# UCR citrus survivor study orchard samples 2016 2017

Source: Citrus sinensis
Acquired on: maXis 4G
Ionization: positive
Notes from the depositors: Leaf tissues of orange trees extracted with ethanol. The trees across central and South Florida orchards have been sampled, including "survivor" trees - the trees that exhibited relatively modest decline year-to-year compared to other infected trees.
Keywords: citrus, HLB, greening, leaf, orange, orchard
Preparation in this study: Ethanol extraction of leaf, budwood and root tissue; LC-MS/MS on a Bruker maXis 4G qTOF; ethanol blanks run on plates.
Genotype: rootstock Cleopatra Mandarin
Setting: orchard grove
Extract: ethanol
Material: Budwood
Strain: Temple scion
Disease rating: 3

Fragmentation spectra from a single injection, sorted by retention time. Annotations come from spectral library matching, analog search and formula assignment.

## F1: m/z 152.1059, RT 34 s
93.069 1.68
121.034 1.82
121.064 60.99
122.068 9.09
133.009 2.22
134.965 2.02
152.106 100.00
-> Ion formula C9H14NO+; adduct and structure open.

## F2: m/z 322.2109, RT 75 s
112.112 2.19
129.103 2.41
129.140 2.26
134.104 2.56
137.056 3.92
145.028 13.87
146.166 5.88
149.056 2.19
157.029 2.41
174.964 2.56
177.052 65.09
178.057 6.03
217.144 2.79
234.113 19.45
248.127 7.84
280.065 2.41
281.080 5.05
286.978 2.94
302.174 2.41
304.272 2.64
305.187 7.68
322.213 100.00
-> C17H28N3O3+; most likely C17H27N3O3 as [M+H]+. No structure assigned.
Possible structures for C17H27N3O3 [M+H]+ (probability): COc1cc(C=CC(=O)NCCCCNCCCN)ccc1O 30%; COc1cc(C=CC(=O)NCCCNCCCCN)ccc1O (in silico) 7%; other 63%

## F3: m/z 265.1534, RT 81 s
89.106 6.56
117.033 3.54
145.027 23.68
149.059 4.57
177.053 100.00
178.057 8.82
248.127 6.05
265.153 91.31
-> [M+H]+ of Feruloylputrescine (C14H20N2O3); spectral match. COc1cc(C=CC(=O)NCCCCN)ccc1O Stereochemistry is not determined.

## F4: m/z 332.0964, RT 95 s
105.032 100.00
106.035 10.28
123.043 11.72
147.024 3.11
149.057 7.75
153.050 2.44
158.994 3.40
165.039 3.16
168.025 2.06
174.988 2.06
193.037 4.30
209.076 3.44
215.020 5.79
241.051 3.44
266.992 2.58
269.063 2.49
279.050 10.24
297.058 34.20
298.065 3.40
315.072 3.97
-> C13H18NO9+; most likely C13H14O9 as [M+NH4]+. No structure assigned.
Possible structures for C13H14O9 [M+NH4]+ (probability): 2-benzoyloxy-3,4,5-trihydroxyhexanedioic acid, O=C(OC(C(=O)O)C(O)C(O)C(O)C(=O)O)c1ccccc1 50%; O=C(OC(C(O)C(=O)O)C(O)C(O)C(=O)O)c1ccccc1 (in silico) 4%; other 46%

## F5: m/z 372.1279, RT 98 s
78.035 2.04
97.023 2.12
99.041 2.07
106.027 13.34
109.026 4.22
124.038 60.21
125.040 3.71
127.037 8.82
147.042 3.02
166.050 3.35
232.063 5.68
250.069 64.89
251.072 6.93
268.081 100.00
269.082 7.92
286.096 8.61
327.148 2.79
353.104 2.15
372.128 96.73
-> C16H22NO9+; most likely C16H21NO9 as [M+H]+. No structure assigned.
Possible structures for C16H21NO9 [M+H]+ (probability): CC(C)(OC1OC(COC(=O)c2cccnc2)C(O)C(O)C1O)C(=O)O (in silico) 13%; other 87%

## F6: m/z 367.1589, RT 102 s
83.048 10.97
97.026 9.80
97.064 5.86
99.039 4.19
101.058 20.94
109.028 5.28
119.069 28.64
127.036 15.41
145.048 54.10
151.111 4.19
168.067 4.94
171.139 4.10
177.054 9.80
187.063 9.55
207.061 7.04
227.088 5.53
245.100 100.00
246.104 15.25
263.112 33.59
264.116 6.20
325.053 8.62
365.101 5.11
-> C15H27O10+; most likely C15H26O10 as [M+H]+. No structure assigned.

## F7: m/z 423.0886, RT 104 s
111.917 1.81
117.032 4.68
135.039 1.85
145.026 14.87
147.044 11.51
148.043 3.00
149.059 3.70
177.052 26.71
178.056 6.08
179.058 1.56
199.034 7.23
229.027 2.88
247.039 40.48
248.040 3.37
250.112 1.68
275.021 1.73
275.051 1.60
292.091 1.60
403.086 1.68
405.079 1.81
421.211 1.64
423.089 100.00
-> C17H20NaO11+; most likely C17H20O11 as [M+Na]+. No structure assigned.

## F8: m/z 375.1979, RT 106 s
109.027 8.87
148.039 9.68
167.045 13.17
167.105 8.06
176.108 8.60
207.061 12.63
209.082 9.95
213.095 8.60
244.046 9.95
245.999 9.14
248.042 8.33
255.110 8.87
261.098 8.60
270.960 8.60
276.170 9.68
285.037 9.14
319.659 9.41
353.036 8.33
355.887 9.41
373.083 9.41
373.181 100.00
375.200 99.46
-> Unassigned.
